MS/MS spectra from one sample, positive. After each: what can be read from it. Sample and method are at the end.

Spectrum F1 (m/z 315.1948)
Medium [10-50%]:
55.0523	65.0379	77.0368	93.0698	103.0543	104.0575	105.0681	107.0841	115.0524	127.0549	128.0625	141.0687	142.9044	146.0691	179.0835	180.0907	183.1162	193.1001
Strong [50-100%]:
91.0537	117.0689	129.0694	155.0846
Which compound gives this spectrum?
Ion formula C20H27O3+; adduct and structure open. (p = 0.99). Retention 2.3 min.
Possible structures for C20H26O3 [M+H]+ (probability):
- C#CC1(O)CCC2C3CC(O)C4=CC(=O)CCC4C3CCC21C 0.12
- C#CC1(O)CCC2C3CCC4=CC(=O)CCC4(O)C3CCC21C 0.06
- none of these 0.82
Assigned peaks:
- 65.0379: C5H5+
- 91.0537: C7H7+
- 93.0698: C7H9+
- 103.0543: C8H7+
- 117.0689: C9H9+
- 127.0549: C10H7+
- 128.0625: C10H8+•
- 129.0694: C10H9+
- 155.0846: C12H11+
- 183.1162: C14H15+

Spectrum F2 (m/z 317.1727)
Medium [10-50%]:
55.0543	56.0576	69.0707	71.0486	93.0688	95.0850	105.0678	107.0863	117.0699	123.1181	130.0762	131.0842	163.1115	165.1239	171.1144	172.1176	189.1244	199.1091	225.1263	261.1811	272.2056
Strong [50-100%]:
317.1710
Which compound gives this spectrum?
Ion formula C17H26NaO4+; adduct and structure open. (p = 0.96). Retention 2.0 min.
Assigned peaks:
- 55.0543: C4H7+
- 69.0707: C5H9+
- 71.0486: C4H7O+
- 95.0850: C7H11+
- 107.0863: C8H11+
- 117.0699: C9H9+
- 163.1115: C11H15O+
- 189.1244: C11H18NaO+
- 199.1091: C12H16NaO+
- 225.1263: C16H17O+
- 261.1811: C15H26NaO2+
- 317.1710: C17H26NaO4+ (precursor)

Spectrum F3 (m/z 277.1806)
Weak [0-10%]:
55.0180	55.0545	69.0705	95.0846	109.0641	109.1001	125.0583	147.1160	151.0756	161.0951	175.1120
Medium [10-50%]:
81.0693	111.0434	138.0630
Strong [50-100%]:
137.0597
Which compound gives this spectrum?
Ion formula C17H25O3+; adduct and structure open. (p = 1.00). Retention 2.4 min.
Assigned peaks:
- 55.0545: C4H7+
- 81.0693: C6H9+
- 95.0846: C7H11+
- 109.0641: C7H9O+
- 111.0434: C6H7O2+
- 137.0597: C8H9O2+
- 147.1160: C11H15+
- 175.1120: C12H15O+

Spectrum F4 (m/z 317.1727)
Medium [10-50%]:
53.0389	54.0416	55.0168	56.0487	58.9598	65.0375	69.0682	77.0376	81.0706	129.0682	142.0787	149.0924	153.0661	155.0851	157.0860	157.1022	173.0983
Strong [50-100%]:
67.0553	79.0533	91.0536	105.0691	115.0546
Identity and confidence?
Ion formula C17H26NaO4+; adduct and structure open. (p = 0.90). Retention 2.0 min.
Assigned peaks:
- 53.0389: C4H5+
- 55.0168: C3H3O+
- 77.0376: C6H5+
- 79.0533: C6H7+
- 81.0706: C6H9+
- 91.0536: C7H7+
- 105.0691: C8H9+
- 115.0546: C9H7+
- 155.0851: C12H11+
- 157.0860: C8H13O3+

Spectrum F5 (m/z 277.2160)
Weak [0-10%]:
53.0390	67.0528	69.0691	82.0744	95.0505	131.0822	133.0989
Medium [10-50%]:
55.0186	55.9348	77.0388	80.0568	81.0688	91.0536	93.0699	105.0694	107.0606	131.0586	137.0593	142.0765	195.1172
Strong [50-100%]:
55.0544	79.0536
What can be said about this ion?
Ion formula C18H29O2+; adduct and structure open. (p = 1.00). Retention 2.1 min.
Assigned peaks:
- 53.0390: C4H5+
- 55.0186: C3H3O+
- 55.0544: C4H7+
- 69.0691: C5H9+
- 77.0388: C6H5+
- 79.0536: C6H7+
- 81.0688: C6H9+
- 91.0536: C7H7+
- 93.0699: C7H9+
- 105.0694: C8H9+
- 137.0593: C8H9O2+

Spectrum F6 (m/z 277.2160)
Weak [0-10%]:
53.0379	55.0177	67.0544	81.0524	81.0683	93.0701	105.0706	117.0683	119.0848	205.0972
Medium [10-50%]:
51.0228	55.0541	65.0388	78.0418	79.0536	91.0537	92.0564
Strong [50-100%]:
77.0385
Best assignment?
Likely formula C18H28O2 ([M+H]+, ion C18H29O2+). Likely class: Fatty Acyls. (p = 0.90). Retention 2.1 min.
Assigned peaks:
- 51.0228: C4H3+
- 53.0379: C4H5+
- 55.0177: C3H3O+
- 55.0541: C4H7+
- 65.0388: C5H5+
- 67.0544: C5H7+
- 77.0385: C6H5+
- 79.0536: C6H7+
- 91.0537: C7H7+
- 93.0701: C7H9+
- 105.0706: C8H9+
- 119.0848: C9H11+

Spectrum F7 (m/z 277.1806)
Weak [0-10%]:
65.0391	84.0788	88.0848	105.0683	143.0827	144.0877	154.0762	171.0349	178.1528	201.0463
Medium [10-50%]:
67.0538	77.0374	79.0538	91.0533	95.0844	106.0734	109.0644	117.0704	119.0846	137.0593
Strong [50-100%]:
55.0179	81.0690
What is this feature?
Ion formula C17H25O3+; adduct and structure open. (p = 0.95). Retention 2.1 min.
Assigned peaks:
- 55.0179: C3H3O+
- 65.0391: C5H5+
- 67.0538: C5H7+
- 79.0538: C6H7+
- 81.0690: C6H9+
- 91.0533: C7H7+
- 109.0644: C7H9O+
- 117.0704: C9H9+
- 119.0846: C9H11+
- 137.0593: C8H9O2+

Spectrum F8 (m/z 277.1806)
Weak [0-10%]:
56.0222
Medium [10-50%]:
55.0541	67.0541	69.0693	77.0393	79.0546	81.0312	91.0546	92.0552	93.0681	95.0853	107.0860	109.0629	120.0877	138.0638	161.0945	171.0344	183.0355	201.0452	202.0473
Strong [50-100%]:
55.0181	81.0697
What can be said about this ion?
Ion formula C17H25O3+; adduct and structure open. (p = 0.95). Retention 2.0 min.
Assigned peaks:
- 55.0181: C3H3O+
- 55.0541: C4H7+
- 67.0541: C5H7+
- 69.0693: C5H9+
- 77.0393: C6H5+
- 79.0546: C6H7+
- 81.0697: C6H9+
- 91.0546: C7H7+
- 95.0853: C7H11+
- 107.0860: C8H11+

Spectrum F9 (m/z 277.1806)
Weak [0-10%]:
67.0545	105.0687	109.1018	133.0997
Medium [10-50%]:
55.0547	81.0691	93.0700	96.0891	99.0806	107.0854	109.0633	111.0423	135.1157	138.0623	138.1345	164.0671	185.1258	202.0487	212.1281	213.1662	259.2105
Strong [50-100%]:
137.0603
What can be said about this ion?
Ion formula C17H25O3+; adduct and structure open. (p = 0.93). Retention 2.1 min.
Assigned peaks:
- 55.0547: C4H7+
- 67.0545: C5H7+
- 81.0691: C6H9+
- 93.0700: C7H9+
- 99.0806: C6H11O+
- 107.0854: C8H11+
- 109.1018: C8H13+
- 137.0603: C8H9O2+

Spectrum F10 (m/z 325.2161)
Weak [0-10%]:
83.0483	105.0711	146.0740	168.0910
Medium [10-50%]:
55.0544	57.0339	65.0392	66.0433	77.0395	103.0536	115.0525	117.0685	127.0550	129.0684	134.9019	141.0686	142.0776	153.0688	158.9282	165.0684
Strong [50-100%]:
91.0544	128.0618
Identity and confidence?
Ion formula C22H29O2+; adduct and structure open. (p = 0.99). Retention 2.3 min.
Possible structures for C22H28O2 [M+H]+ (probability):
- Etonogestrel, C#CC1(O)CCC2C3CCC4=CC(=O)CCC4C3C(=C)CC21CC 0.06
- none of these 0.94
Assigned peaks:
- 55.0544: C4H7+
- 57.0339: C3H5O+
- 65.0392: C5H5+
- 77.0395: C6H5+
- 83.0483: C5H7O+
- 91.0544: C7H7+
- 103.0536: C8H7+
- 127.0550: C10H7+
- 128.0618: C10H8+•
- 142.0776: C11H10+•

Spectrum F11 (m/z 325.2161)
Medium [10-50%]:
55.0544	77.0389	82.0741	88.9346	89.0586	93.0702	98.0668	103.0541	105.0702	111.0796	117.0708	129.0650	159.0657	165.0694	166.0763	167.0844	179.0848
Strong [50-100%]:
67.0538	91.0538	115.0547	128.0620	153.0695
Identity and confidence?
Ion formula C22H29O2+; adduct and structure open. (p = 0.99). Retention 2.4 min.
Assigned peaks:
- 55.0544: C4H7+
- 67.0538: C5H7+
- 77.0389: C6H5+
- 91.0538: C7H7+
- 93.0702: C7H9+
- 103.0541: C8H7+
- 105.0702: C8H9+
- 111.0796: C7H11O+
- 115.0547: C9H7+
- 117.0708: C9H9+
- 128.0620: C10H8+•
- 153.0695: C12H9+
- 165.0694: C13H9+
- 179.0848: C14H11+

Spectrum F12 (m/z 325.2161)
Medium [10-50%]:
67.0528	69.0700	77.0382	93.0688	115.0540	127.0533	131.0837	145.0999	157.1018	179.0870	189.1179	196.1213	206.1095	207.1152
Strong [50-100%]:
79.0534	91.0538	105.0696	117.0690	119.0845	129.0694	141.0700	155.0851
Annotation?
Ion formula C22H29O2+; adduct and structure open. (p = 0.99). Retention 2.3 min.
Assigned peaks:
- 69.0700: C5H9+
- 77.0382: C6H5+
- 79.0534: C6H7+
- 91.0538: C7H7+
- 105.0696: C8H9+
- 115.0540: C9H7+
- 117.0690: C9H9+
- 119.0845: C9H11+
- 127.0533: C10H7+
- 129.0694: C10H9+
- 141.0700: C11H9+
- 155.0851: C12H11+
- 157.1018: C12H13+
- 206.1095: C16H14+•

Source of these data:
Source: Tunicata
Mass spectrometer: 6545 Q-TOF LC/MS
Preparation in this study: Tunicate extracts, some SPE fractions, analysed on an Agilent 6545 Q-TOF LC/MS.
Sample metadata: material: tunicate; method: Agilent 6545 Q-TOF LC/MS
Project: South African Tunicate 2018 collection in Algoa Bay
Keywords: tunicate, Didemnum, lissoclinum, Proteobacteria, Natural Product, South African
